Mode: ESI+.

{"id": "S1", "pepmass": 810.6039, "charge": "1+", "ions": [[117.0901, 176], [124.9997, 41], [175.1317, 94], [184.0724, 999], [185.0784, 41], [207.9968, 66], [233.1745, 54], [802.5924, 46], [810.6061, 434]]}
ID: PC 38:4, C46H84NO8P, [M+H]+; phosphatidylcholine by its class-specific fragments. Elutes at 12.2 min.
Peak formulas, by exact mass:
117.0901 = C6H13O2+
124.9997 = C2H6O4P+
175.1317 = C9H19O3+
184.0724 = C5H15NO4P+
233.1745 = C12H25O4+
810.6061 = C46H85NO8P+ precursor

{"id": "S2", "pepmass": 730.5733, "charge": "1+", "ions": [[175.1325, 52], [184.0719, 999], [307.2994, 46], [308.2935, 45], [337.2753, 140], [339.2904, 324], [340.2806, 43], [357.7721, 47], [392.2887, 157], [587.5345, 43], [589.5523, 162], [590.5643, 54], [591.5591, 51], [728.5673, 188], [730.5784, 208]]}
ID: Composition C41H81NO7P+; not identified further. Class: Glycerophospholipids. (p = 1.00). Elutes at 12.4 min.
Peak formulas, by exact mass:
175.1325 = C9H19O3+
184.0719 = C5H15NO4P+
307.2994 = C21H39O+
308.2935 = C20H38NO+
339.2904 = C21H39O3+
340.2806 = C20H38NO3+
392.2887 = C20H43NO4P+
589.5523 = C39H73O3+
590.5643 = C35H77NO3P+
730.5784 = C41H81NO7P+ precursor

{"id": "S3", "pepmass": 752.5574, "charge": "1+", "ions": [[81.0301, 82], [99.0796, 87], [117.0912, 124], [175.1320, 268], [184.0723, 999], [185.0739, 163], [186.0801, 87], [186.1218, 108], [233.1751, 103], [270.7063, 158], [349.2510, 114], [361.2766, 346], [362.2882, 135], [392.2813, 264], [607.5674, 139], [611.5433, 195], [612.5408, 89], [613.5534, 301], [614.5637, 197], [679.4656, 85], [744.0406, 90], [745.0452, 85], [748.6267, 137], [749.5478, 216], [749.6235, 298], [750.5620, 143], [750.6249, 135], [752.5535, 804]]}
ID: Composition C41H80NNaO7P+; not identified further. Class: Glycerophospholipids. Another ion of the same compound would help confirm this. (p = 0.98). Elutes at 12.4 min.
Peak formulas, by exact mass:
81.0301 = C3H6NaO+
99.0796 = C6H11O+
117.0912 = C6H13O2+
175.1320 = C9H19O3+
233.1751 = C12H25O4+
611.5433 = C36H77NaO3P+
613.5534 = C39H74NaO3+
614.5637 = C37H77NO3P+
679.4656 = C37H69NaO7P+ (loss of C4H11N)
752.5535 = C41H80NNaO7P+ precursor

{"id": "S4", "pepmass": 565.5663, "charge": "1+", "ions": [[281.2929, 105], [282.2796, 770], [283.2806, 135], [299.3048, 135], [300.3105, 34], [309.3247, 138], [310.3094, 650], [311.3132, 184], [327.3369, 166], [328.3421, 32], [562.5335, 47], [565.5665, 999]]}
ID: Likely formula C36H72N2O2 ([M+H]+, ion C36H73N2O2+). Class: Fatty Acyls. (p = 0.99). Elutes at 12.8 min.
Chance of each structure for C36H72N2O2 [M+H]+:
N-[2-(hexadecanoylamino)ethyl]octadecanamide, CCCCCCCCCCCCCCCCCC(=O)NCCNC(=O)CCCCCCCCCCCCCCC (54%)
none of these (46%)
Peak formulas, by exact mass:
281.2929 = C18H37N2+
282.2796 = C18H36NO+
299.3048 = C18H39N2O+
309.3247 = C20H41N2+
310.3094 = C20H40NO+
327.3369 = C20H43N2O+
565.5665 = C36H73N2O2+ precursor

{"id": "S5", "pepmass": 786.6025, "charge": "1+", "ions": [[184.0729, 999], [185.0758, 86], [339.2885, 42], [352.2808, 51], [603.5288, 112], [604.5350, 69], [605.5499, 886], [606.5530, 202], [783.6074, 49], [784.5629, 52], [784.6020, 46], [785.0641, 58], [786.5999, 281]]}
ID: PC 36:2, C44H84NO8P, [M+H]+; phosphatidylcholine by its class-specific fragments. Elutes at 12.8 min.
Peak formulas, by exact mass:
184.0729 = C5H15NO4P+
339.2885 = C21H39O3+
352.2808 = C21H38NO3+
605.5499 = C39H73O4+
786.5999 = C44H85NO8P+ precursor

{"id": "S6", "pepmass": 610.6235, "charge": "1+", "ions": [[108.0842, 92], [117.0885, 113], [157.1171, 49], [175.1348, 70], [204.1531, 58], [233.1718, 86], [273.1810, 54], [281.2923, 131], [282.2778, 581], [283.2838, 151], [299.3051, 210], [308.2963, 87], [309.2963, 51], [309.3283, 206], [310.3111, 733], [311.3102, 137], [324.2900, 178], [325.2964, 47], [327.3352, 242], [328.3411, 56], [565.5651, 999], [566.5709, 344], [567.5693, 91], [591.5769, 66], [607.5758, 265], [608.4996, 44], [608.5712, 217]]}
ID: Composition C38H80N3O2+; not identified further. Another ion of the same compound would help confirm this. (p = 0.95). Elutes at 13.2 min.
Peak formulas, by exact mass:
281.2923 = C18H37N2+
282.2778 = C18H36NO+
299.3051 = C18H39N2O+
308.2963 = C20H38NO+
309.3283 = C20H41N2+
310.3111 = C20H40NO+
324.2900 = C20H38NO2+
327.3352 = C20H43N2O+
565.5651 = C36H73N2O2+ (loss of C2H7N)

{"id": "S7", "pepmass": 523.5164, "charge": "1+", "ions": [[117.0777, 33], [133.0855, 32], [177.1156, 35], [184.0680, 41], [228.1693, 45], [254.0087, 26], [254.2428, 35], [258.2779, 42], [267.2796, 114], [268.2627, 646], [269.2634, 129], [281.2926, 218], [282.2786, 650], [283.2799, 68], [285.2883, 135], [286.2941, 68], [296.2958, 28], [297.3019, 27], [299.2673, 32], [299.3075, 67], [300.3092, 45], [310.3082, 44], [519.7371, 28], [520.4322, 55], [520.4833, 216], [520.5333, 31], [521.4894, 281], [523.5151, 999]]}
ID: Likely formula C33H66N2O2 ([M+H]+, ion C33H67N2O2+). Class: Fatty Acyls. (p = 0.92). Elutes at 13.5 min.
Chance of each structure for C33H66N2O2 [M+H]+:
N-[(hexadecanoylamino)methyl]hexadecanamide, CCCCCCCCCCCCCCCC(=O)NCNC(=O)CCCCCCCCCCCCCCC (11%)
CCCCCCCCCCCCCCCC(=O)NCCNC(=O)CCCCCCCCCCCCCC (in silico) (7%)
N-[3-(pentadecanoylamino)propyl]pentadecanamide, CCCCCCCCCCCCCCC(=O)NCCCNC(=O)CCCCCCCCCCCCCC (4%)
none of these (78%)
Peak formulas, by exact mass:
258.2779 = C16H36NO+
267.2796 = C17H35N2+
268.2627 = C17H34NO+
281.2926 = C18H37N2+
282.2786 = C18H36NO+
285.2883 = C17H37N2O+
296.2958 = C19H38NO+
299.2673 = C17H35N2O2+
299.3075 = C18H39N2O+
310.3082 = C20H40NO+
523.5151 = C33H67N2O2+ precursor

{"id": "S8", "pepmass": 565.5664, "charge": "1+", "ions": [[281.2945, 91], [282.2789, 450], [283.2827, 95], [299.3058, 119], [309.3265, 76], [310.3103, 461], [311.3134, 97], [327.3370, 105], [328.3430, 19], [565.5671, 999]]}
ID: Likely formula C36H72N2O2 ([M+H]+, ion C36H73N2O2+). Class: Fatty Acyls. (p = 0.99). Elutes at 13.7 min.
Chance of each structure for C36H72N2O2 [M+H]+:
N-[2-(hexadecanoylamino)ethyl]octadecanamide, CCCCCCCCCCCCCCCCCC(=O)NCCNC(=O)CCCCCCCCCCCCCCC (54%)
none of these (46%)
Peak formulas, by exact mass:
281.2945 = C18H37N2+
282.2789 = C18H36NO+
299.3058 = C18H39N2O+
309.3265 = C20H41N2+
310.3103 = C20H40NO+
327.3370 = C20H43N2O+
565.5671 = C36H73N2O2+ precursor

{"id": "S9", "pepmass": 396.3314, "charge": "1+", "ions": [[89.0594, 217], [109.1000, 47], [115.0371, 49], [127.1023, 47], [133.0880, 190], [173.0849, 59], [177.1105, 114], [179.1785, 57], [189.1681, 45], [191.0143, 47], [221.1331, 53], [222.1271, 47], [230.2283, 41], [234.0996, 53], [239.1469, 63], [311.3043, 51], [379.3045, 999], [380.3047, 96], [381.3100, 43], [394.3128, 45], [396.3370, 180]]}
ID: Likely formula C20H42O6 ([M+NH4]+, ion C20H46NO6+). Class: Organooxygen compounds. (p = 0.93). Elutes at 14.2 min.
Chance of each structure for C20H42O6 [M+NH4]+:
2-[2-[2-[2-(2-decoxyethoxy)ethoxy]ethoxy]ethoxy]ethanol, CCCCCCCCCCOCCOCCOCCOCCOCCO (45%)
CCCCCCC(C)CCOCCOCCOCCOCCOCCO (7%)
CCC(C)CCCCCCOCCOCCOCCOCCOCCO (6%)
CC(C)CCCC(C)CCOCCOCCOCCOCCOCCO (5%)
CC(C)CCCCCCCOCCOCCOCCOCCOCCO (3%)
none of these (34%)
Peak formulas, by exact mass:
89.0594 = C4H9O2+
109.1000 = C8H13+
177.1105 = C8H17O4+
179.1785 = C13H23+
239.1469 = C10H23O6+
379.3045 = C20H43O6+ (loss of NH3)

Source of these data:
Source: Homo sapiens
MS platform: maXis
Sample: a blank or control run
Study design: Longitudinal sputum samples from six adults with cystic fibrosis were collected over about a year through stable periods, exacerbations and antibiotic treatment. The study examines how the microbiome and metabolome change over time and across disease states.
Extract: ethyl acetate and methanol
Material: sputum
Clinical group: cystic fibrosis
Method: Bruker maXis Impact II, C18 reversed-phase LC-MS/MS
Title: Longitudinal CF Sputum Samples
